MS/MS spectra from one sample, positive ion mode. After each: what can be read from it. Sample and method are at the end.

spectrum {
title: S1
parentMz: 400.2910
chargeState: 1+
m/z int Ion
89.0599 100 C4H9O2+
59.0497 96 C3H7O+
103.0755 59 C5H11O2+
147.1019 47 C7H15O3+
133.0864 33 C6H13O3+
191.1282 19 C9H19O4+
101.0600 14 C5H9O2+
91.8902 10
383.2645 9 C18H39O8+
87.0443 9 C4H7O2+
}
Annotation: Ion C18H42NO8+, likely [M+NH4]+ of C18H38O8; structure open. Class: Organooxygen compounds. (p = 0.97). tR 3.0 min.

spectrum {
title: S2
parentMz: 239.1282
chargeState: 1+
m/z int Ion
105.0337 100 C7H5O+
163.0756 95 C10H11O2+
100.1122 15
164.0790 12
59.0496 10 C3H7O+
181.0498 9 C9H9O4+
123.0808 8 C8H11O+
60.0813 7
106.0371 7
216.9509 6
}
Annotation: Ion C13H19O4+, likely [M+H]+ of C13H18O4; structure open. Class: Benzene and substituted derivatives. (p = 0.95). tR 3.8 min.
Ranked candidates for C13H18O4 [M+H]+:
- 1-(1-hydroxypropan-2-yloxy)propan-2-yl benzoate, CC(CO)OCC(C)OC(=O)c1ccccc1 (0.05)
- 3-(3-hydroxypropoxy)propyl benzoate, O=C(OCCCOCCCO)c1ccccc1 (0.04)
- 1-(2-hydroxypropoxy)propan-2-yl benzoate, CC(O)COCC(C)OC(=O)c1ccccc1 (0.03)
- other (0.88)

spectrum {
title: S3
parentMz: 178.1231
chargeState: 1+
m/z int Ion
178.1231 100 C11H16NO+ precursor
119.0495 52 C8H7O+
58.0656 19 C3H8N+
88.0218 17
155.9750 16
131.9747 14
91.0544 11 C7H7+
64.9778 8
89.0599 7
121.0651 7 C8H9O+
}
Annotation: The ion is C11H16NO+. (p = 0.99). tR 3.0 min.
Ranked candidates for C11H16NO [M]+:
- (2-formylphenyl)methyl-trimethylazanium, C[N+](C)(C)Cc1ccccc1C=O (0.30)
- (3-formylphenyl)methyl-trimethylazanium, C[N+](C)(C)Cc1cccc(C=O)c1 (0.27)
- trimethyl(phenacyl)azanium, C[N+](C)(C)CC(=O)c1ccccc1 (0.10)
- (4-formylphenyl)methyl-trimethylazanium, C[N+](C)(C)Cc1ccc(C=O)cc1 (0.08)
- other (0.25)

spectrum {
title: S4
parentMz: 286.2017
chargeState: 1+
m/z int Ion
85.0286 100 C4H5O2+
286.2016 44 C15H28NO4+ precursor
227.1282 13 C12H19O4+
60.0812 8 C3H10N+
97.1013 6 C7H13+
}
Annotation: The ion is C15H28NO4+. Class: Fatty Acyls. (p = 1.00). tR 3.1 min.

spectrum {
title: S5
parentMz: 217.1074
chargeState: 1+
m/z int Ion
155.0706 100 C8H11O3+
173.0813 90 C8H13O4+
111.0443 73 C6H7O2+
217.1074 67 C10H17O5+ precursor
129.0550 19 C6H9O3+
83.0494 19 C5H7O+
101.0599 16 C5H9O2+
89.0599 14 C4H9O2+
199.0971 11 C10H15O4+
156.0740 11
}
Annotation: The ion is C10H17O5+. (p = 0.99). tR 2.7 min.

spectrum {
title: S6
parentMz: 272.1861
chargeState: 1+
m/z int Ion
272.1860 100 C14H26NO4+ precursor
58.0657 89 C3H8N+
123.1172 22 C9H15+
90.9769 21
248.9010 11
84.9599 9
140.1438 8 C9H18N+
192.9113 6
232.9288 6
81.0701 5 C6H9+
}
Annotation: Ion C14H26NO4+, likely [M+H]+ of C14H25NO4; structure open. (p = 0.97). tR 2.2 min.
Ranked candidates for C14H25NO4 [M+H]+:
- CC1(C)CC(OC(=O)CCCC(=O)O)CC(C)(C)N1 (0.35)
- COC(=O)CCC(=O)OC1CC(C)(C)NC(C)(C)C1 (0.26)
- CC(CC(=O)OC1CC(C)(C)NC(C)(C)C1)C(=O)O (0.05)
- other (0.34)

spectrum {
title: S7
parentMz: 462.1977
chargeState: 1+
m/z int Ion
209.1176 100 C12H17O3+
251.1281 83 C14H19O4+
252.1319 13
210.1210 11
269.1389 9 C14H21O5+
193.0501 7 C10H9O4+
284.9276 6
346.8560 6
200.1325 5
87.0229 5
}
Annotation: Ion C20H32NO11+, likely [M+NH4]+ of C20H28O11; structure open. (p = 0.97). tR 4.0 min.

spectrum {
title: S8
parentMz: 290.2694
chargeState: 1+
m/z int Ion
290.2694 100 C16H36NO3+ precursor
242.2482 31 C15H32NO+
122.0815 8 C4H12NO3+
74.0604 7 C3H8NO+
243.2517 6
88.0759 6 C4H10NO+
56.0500 5 C3H6N+
58.0656 4 C3H8N+
57.0704 4 C4H9+
118.0865 2 C5H12NO2+
}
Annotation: Ion C16H36NO3+, likely [M+H]+ of C16H35NO3; structure open. Class: Organonitrogen compounds. (p = 0.90). tR 4.3 min.
Ranked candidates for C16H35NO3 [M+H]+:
- N,N-bis(2-hydroxyethyl)dodecan-1-amine oxide, CCCCCCCCCCCC[N+]([O-])(CCO)CCO (0.49)
- other (0.51)

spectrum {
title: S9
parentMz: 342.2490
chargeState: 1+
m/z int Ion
89.0599 100 C4H9O2+
59.0497 67 C3H7O+
103.0755 57 C5H11O2+
133.0861 50 C6H13O3+
325.2220 35 C15H33O7+
147.1018 35 C7H15O3+
191.1283 21
101.0598 11 C5H9O2+
90.9769 11
87.0442 11 C4H7O2+
}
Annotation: Ion C15H36NO7+, likely [M+NH4]+ of C15H32O7; structure open. Class: Organooxygen compounds. (p = 0.99). tR 2.7 min.
Ranked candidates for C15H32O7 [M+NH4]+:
- CCOCCOCCOCCOCCOCCOCCOC (0.11)
- COCCOCCCOCCOCCOCCOCCOC (in silico) (0.08)
- OCCCOCCCOCCCOCCOCCOCCO (in silico) (0.03)
- other (0.78)

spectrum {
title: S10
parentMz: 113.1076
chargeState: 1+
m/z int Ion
96.0809 100 C6H10N+
70.0655 79 C4H8N+
113.1075 51 C6H13N2+ precursor
71.0295 47
85.0762 34 C4H9N2+
72.0812 32 C4H10N+
72.9375 29
58.0657 13 C3H8N+
69.0452 10 C3H5N2+
90.9479 10
}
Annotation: The ion is C6H13N2+. (p = 1.00). tR 3.0 min.

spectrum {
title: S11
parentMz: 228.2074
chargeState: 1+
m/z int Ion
72.0811 100 C4H10N+
183.1496 47 C10H19N2O+
156.1385 45 C9H18NO+
149.0599 10
184.1528 6
73.0845 4
}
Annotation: The ion is C12H26N3O+. (p = 0.92). tR 3.2 min.

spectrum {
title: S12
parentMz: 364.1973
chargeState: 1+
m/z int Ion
135.1172 100 C10H15+
153.1276 75 C10H17O+
141.0188 33 C6H5O4+
107.0857 32 C8H11+
93.0700 20 C7H9+
136.1206 13
95.0856 12 C7H11+
154.1310 12
311.1491 12 C16H23O6+
90.9768 7
}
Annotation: Ion C16H30NO8+, likely [M+NH4]+ of C16H26O8; structure open. Class: Organooxygen compounds. (p = 0.99). tR 3.0 min.

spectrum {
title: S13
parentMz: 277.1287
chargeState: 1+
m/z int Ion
157.0498 100 C7H9O4+
133.0499 15 C5H9O4+
129.0186 11 C5H5O4+
80.9481 10
158.0531 9
105.0185 7 C3H5O4+
}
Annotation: Level 2: Triethyl citrate | C12H20O7 | [M+H]+ | CCOC(=O)CC(O)(CC(=O)OCC)C(=O)OCC. Belongs to Carboxylic acids and derivatives. tR 3.6 min.

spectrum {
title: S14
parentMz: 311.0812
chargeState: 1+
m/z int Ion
311.0812 100 C12H15N4O4S+ precursor
156.0770 84 C6H10N3O2+
156.0116 71 C6H6NO2S+
108.0446 40 C6H6NO+
92.0496 21 C6H6N+
245.1036 20 C12H13N4O2+
218.0233 13 C6H8N3O4S+
157.0801 5
157.0150 5
155.0692 5
}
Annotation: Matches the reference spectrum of Sulfadimethoxine. Formula C12H14N4O4S, ion [M+H]+, structure COc1cc(NS(=O)(=O)c2ccc(N)cc2)nc(OC)n1. The isomer Sulfadoxine (COc1ncnc(NS(=O)(=O)c2ccc(N)cc2)c1OC) fits about as well. (Benzenoids / Benzene and substituted derivatives). tR 3.4 min.

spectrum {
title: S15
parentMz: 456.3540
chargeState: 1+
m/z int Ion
59.0497 100 C3H7O+
89.0599 73 C4H9O2+
159.1382 55 C9H19O2+
103.0756 45 C5H11O2+
101.0963 42 C6H13O+
57.0704 32 C4H9+
145.1226 28 C8H17O2+
55.0548 24 C4H7+
87.0806 14 C5H11O+
131.1070 13 C7H15O2+
}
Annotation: Ion C22H50NO8+, likely [M+NH4]+ of C22H46O8; structure open. (p = 0.96). tR 4.4 min.

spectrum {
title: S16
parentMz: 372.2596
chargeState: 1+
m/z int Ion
89.0598 100 C4H9O2+
133.0863 56 C6H13O3+
90.9768 25
59.0497 23 C3H7O+
147.1018 10 C7H15O3+
177.1124 9 C8H17O4+
355.2328 8 C16H35O8+
103.0754 7 C5H11O2+
191.1284 7 C9H19O4+
236.9075 6
}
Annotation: Ion C16H38NO8+, likely [M+NH4]+ of C16H34O8; structure open. Class: Organooxygen compounds. (p = 0.97). tR 2.6 min.
Ranked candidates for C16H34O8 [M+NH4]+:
- COCCOCCOCCOCCOCCOCCOCCOC (0.08)
- CC(O)COC(C)COCCOCCOCCOCCOCCO (in silico) (0.06)
- OCCCOCCOCCOCCOCCOCCOCCCO (0.04)
- other (0.82)

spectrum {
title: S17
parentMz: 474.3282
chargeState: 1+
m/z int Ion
89.0599 100 C4H9O2+
133.0862 48 C6H13O3+
59.0496 18 C3H7O+
103.0755 16 C5H11O2+
147.1020 14 C7H15O3+
177.1126 11 C8H17O4+
263.1278 10
245.1170 10 C15H17O3+
360.7230 8
191.1284 8 C9H19O4+
}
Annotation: Ion C21H48NO10+, likely [M+NH4]+ of C21H44O10; structure open. (p = 0.95). tR 3.0 min.
Ranked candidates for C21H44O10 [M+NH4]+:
- CCOCCOCCOCCOCCOCCOCCOCCOCCOCCOC (0.12)
- other (0.88)

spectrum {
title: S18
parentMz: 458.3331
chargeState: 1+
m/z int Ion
59.0497 100 C3H7O+
89.0598 50 C4H9O2+
103.0755 43 C5H11O2+
101.0599 25 C5H9O2+
147.1022 22 C7H15O3+
133.0864 12 C6H13O3+
161.1176 10 C8H17O3+
453.3418 6
147.1073 5
117.0912 5 C6H13O2+
}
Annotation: Ion C21H48NO9+, likely [M+NH4]+ of C21H44O9; structure open. Class: Organooxygen compounds. (p = 0.97). tR 3.3 min.
Ranked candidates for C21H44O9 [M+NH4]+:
- CCCCOCCOCCOCCOCCOCCOCCOCCOCCOC (0.17)
- other (0.83)

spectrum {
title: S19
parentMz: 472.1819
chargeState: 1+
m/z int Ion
279.1231 100 C15H19O5+
149.0601 45 C9H9O2+
261.1125 42 C15H17O4+
126.1283 15
280.1265 14
113.0599 13 C6H9O2+
150.0632 9
262.1162 8
263.1281 7 C15H19O4+
245.1177 6 C15H17O3+
}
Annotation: Ion C21H30NO11+, likely [M+NH4]+ of C21H26O11; structure open. (p = 0.93). tR 3.0 min.

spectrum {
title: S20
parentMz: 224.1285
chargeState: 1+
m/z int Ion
224.1285 100 C12H18NO3+ precursor
165.0550 40 C9H9O3+
93.0701 36 C7H9+
121.0651 22 C8H9O+
58.0657 18 C3H8N+
113.9640 16
141.9588 14
155.9751 10
79.0545 10 C6H7+
177.9568 9
}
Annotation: The ion is C12H18NO3+. (p = 1.00). tR 2.2 min.

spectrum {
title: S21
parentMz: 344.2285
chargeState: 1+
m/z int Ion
89.0599 100 C4H9O2+ (piece *CCOCCO)
133.0863 70 C6H13O3+ (piece *CCOCCOCCO)
327.2017 24 C14H31O8+
177.1128 12 C8H17O4+ (piece *CCOCCOCCOCCO)
328.2060 6
134.0896 5
}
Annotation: heptaethylene glycol, OCCOCCOCCOCCOCCOCCOCCO; C14H30O8, [M+NH4]+. No standard was run. Class: Organooxygen compounds. (p = 0.96). tR 2.2 min.
Ranked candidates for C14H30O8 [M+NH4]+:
- heptaethylene glycol, OCCOCCOCCOCCOCCOCCOCCO (0.96)
- other (0.04)

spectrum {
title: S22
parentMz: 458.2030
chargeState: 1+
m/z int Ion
247.1331 100 C15H19O3+
248.1365 18
173.0964 18 C12H13O+
173.1329 17 C13H17+
145.1016 15 C11H13+
189.0916 7 C12H13O2+
191.1073 7 C12H15O2+
143.0857 6 C11H11+
201.1280 5 C14H17O+
219.1383 4 C14H19O2+
}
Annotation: Ion C21H32NO10+, likely [M+NH4]+ of C21H28O10; structure open. (p = 0.94). tR 3.5 min.

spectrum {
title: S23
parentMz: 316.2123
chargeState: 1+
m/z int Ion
102.0915 100 C5H12NO+
316.2122 38 C16H30NO5+ precursor
123.1171 21 C9H15+
81.0701 6 C6H9+
62.0605 5 C2H8NO+
103.0949 5
}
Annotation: Ion C16H30NO5+, likely [M+H]+ of C16H29NO5; structure open. Class: Fatty Acyls. (p = 0.92). tR 2.1 min.
Ranked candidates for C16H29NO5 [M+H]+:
- COC(=O)CCC(=O)OCCN1C(C)(C)CC(O)CC1(C)C (0.11)
- CC1(C)CC(OC(=O)CCCC(=O)O)CC(C)(C)N1CCO (in silico) (0.03)
- COC(=O)CCC(=O)OC1CC(C)(C)N(CCO)C(C)(C)C1 (in silico) (0.03)
- other (0.83)

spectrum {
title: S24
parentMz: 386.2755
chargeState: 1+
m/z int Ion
89.0599 100 C4H9O2+
59.0497 43 C3H7O+
133.0864 34 C6H13O3+
103.0756 24 C5H11O2+
147.1019 21 C7H15O3+
163.0389 17
191.1285 12 C9H19O4+
195.0659 9
87.0443 8 C4H7O2+
101.0598 8 C5H9O2+
}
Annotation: Ion C17H40NO8+, likely [M+NH4]+ of C17H36O8; structure open. Class: Organooxygen compounds. (p = 0.98). tR 2.8 min.

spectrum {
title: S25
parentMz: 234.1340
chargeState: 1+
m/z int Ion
217.1074 100 C10H17O5+
173.0813 40 C8H13O4+
155.0705 30 C8H11O3+
111.0444 20 C6H7O2+
218.1108 13
199.0975 5 C10H15O4+
129.0552 5 C6H9O3+
174.0844 5
101.0601 4 C5H9O2+
}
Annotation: The ion is C10H20NO5+. (p = 1.00). tR 2.7 min.

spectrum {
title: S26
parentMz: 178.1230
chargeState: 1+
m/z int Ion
178.1231 100 C11H16NO+ precursor
119.0494 34 C8H7O+
58.0657 23 C3H8N+
88.0218 9
105.0337 8 C7H5O+
91.0543 8 C7H7+
64.9779 5
106.0189 5
107.0608 4
73.0287 4
}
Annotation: The ion is C11H16NO+. (p = 1.00). tR 3.6 min.
Ranked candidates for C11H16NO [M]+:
- trimethyl(phenacyl)azanium, C[N+](C)(C)CC(=O)c1ccccc1 (0.30)
- (2-formylphenyl)methyl-trimethylazanium, C[N+](C)(C)Cc1ccccc1C=O (0.23)
- (3-formylphenyl)methyl-trimethylazanium, C[N+](C)(C)Cc1cccc(C=O)c1 (0.08)
- (4-formylphenyl)methyl-trimethylazanium, C[N+](C)(C)Cc1ccc(C=O)cc1 (0.05)
- other (0.34)

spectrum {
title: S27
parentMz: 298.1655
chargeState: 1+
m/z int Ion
245.1177 100 C15H17O3+
263.1283 84 C15H19O4+
227.1071 36 C15H15O2+
246.1213 17
175.0759 14
217.1230 14 C14H17O2+
169.0652 8 C12H9O+
264.1319 8
105.0703 7 C8H9+
151.0759 6 C9H11O2+
}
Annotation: The ion is C15H24NO5+. (p = 0.99). tR 3.5 min.

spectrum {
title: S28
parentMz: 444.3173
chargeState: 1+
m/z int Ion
89.0598 100 C4H9O2+
59.0497 84 C3H7O+
103.0755 53 C5H11O2+
147.1017 45 C7H15O3+
133.0863 34 C6H13O3+
87.0442 13 C4H7O2+
101.0599 11 C5H9O2+
73.0288 8 C3H5O2+
60.0530 8
191.1282 7 C9H19O4+
}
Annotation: Ion C20H46NO9+, likely [M+NH4]+ of C20H42O9; structure open. Class: Organooxygen compounds. (p = 0.98). tR 3.1 min.

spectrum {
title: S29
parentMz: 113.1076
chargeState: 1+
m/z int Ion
96.0809 100 C6H10N+
70.0655 94 C4H8N+
113.1076 51 C6H13N2+ precursor
71.0295 50
72.0811 35 C4H10N+
85.0762 30 C4H9N2+
72.9375 16
58.0657 14 C3H8N+
80.0346 10
79.0545 9
}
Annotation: The ion is C6H13N2+. (p = 1.00). tR 3.6 min.

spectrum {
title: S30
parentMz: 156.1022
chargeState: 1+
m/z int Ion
139.0758 100 C8H11O2+
125.0029 41
106.9921 27
67.0547 26 C5H7+
95.0857 24 C7H11+
156.1023 15 C8H14NO2+ precursor
97.0078 13
111.0808 9 C7H11O+
78.9973 8
140.0790 8
}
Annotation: The ion is C8H14NO2+. (p = 0.98). tR 2.2 min.

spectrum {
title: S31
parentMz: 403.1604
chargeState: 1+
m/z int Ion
209.1176 100 C12H17O3+
191.1070 43 C12H15O2+
153.0547 34 C8H9O3+
163.1122 33 C11H15O+
227.1280 19 C12H19O4+
90.9767 17
135.1172 10 C10H15+
229.9883 8
301.0360 8
164.8976 7
}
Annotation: Ion C18H27O10+, likely [M+H]+ of C18H26O10; structure open. (p = 0.91). tR 2.9 min.

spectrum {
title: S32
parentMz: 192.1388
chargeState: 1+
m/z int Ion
119.0495 100 C8H7O+
192.1387 83 C12H18NO+ precursor
128.0196 52
135.0444 14
110.0089 10
120.0528 9
129.0202 6
100.0758 6 C5H10NO+
100.0245 6
146.0300 5
}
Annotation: The ion is C12H18NO+. Class: Benzene and substituted derivatives. (p = 1.00). tR 4.1 min.

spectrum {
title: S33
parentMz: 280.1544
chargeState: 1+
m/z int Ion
85.0286 100 C4H5O2+
280.1543 42 C15H22NO4+ precursor
82.9452 24
234.9615 20
216.9507 20
60.0814 18 C3H10N+
90.9768 14
221.0809 10 C12H13O4+
202.1851 7
213.9171 7
}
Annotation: The ion is C15H22NO4+. (p = 1.00). tR 2.3 min.

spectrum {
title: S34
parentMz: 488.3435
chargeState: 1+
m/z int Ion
89.0598 100 C4H9O2+
133.0863 47 C6H13O3+
59.0497 26 C3H7O+
103.0755 23 C5H11O2+
147.1019 18 C7H15O3+
90.9768 13
177.1123 10 C8H17O4+
80.9480 9
476.5484 7
454.7518 7
}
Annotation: Ion C22H50NO10+, likely [M+NH4]+ of C22H46O10; structure open. Class: Organooxygen compounds. (p = 0.95). tR 3.2 min.
Ranked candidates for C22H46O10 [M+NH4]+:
- CCCOCCOCCOCCOCCOCCOCCOCCOCCOCCOC (0.28)
- COCCOCCOCCOCCOCCOCCOCCOCCOCCOC(C)C (0.11)
- other (0.61)

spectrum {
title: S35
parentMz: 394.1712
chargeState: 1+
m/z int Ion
59.0497 100 C3H7O+
165.0913 93 C10H13O2+
141.0187 55 C6H5O4+
109.1014 48 C8H13+
137.0966 42 C9H13O+
107.0494 19 C7H7O+
183.1022 18 C10H15O3+
79.0545 13 C6H7+
166.0947 12
113.0235 11 C5H5O3+
}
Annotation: Ion C16H28NO10+, likely [M+NH4]+ of C16H24O10; structure open. (p = 0.99). tR 2.1 min.

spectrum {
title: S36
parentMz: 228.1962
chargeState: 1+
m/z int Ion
95.0857 100 C7H11+
175.1485 71 C13H19+
109.1015 59 C8H13+
83.0858 43 C6H11+
81.0701 41 C6H9+
193.1594 28 C13H21O+
97.1013 28 C7H13+
67.0546 26 C5H7+
133.1016 22 C10H13+
69.0703 20 C5H9+
}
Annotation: The ion is C13H26NO2+. Class: Fatty Acyls. (p = 1.00). tR 4.2 min.

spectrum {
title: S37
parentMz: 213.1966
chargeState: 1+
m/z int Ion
213.1966 100 C12H25N2O+ precursor
73.0400 55 C2H5N2O+
170.1906 55 C11H24N+
100.1123 27 C6H14N+
97.1014 24 C7H13+
83.0858 17 C6H11+
69.0703 17 C5H9+
72.0812 17 C4H10N+
126.1282 14 C8H16N+
141.1391 14 C8H17N2+
}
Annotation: Ion C12H25N2O+, likely [M+H]+ of C12H24N2O; structure open. (p = 0.88). tR 4.0 min.
Ranked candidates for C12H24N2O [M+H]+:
- C=CCCCCCCCCCNC(N)=O (in silico) (0.07)
- 5-nonyl-4,5-dihydro-1,3-oxazol-2-amine, CCCCCCCCCC1CN=C(N)O1 (0.03)
- other (0.90)

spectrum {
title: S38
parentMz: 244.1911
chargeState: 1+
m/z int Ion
226.1804 100 C13H24NO2+
180.1750 37 C12H22N+
163.1483 17 C12H19+
227.1838 16
208.1699 13 C13H22NO+
81.0701 11 C6H9+
83.0857 10 C6H11+
107.0857 9 C8H11+
95.0856 9 C7H11+
121.1013 7 C9H13+
}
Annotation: Ion C13H26NO3+, likely [M+H]+ of C13H25NO3; structure open. Class: Fatty Acyls. (p = 0.98). tR 3.8 min.
Ranked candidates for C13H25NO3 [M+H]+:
- 13-amino-13-oxotridecanoic acid, NC(=O)CCCCCCCCCCCC(=O)O (in silico) (0.21)
- other (0.79)

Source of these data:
Source: Homo sapiens
Acquired on: Q Exactive
Material: serum
Study: U19 T1000 Serum Untargeted Metabolomics
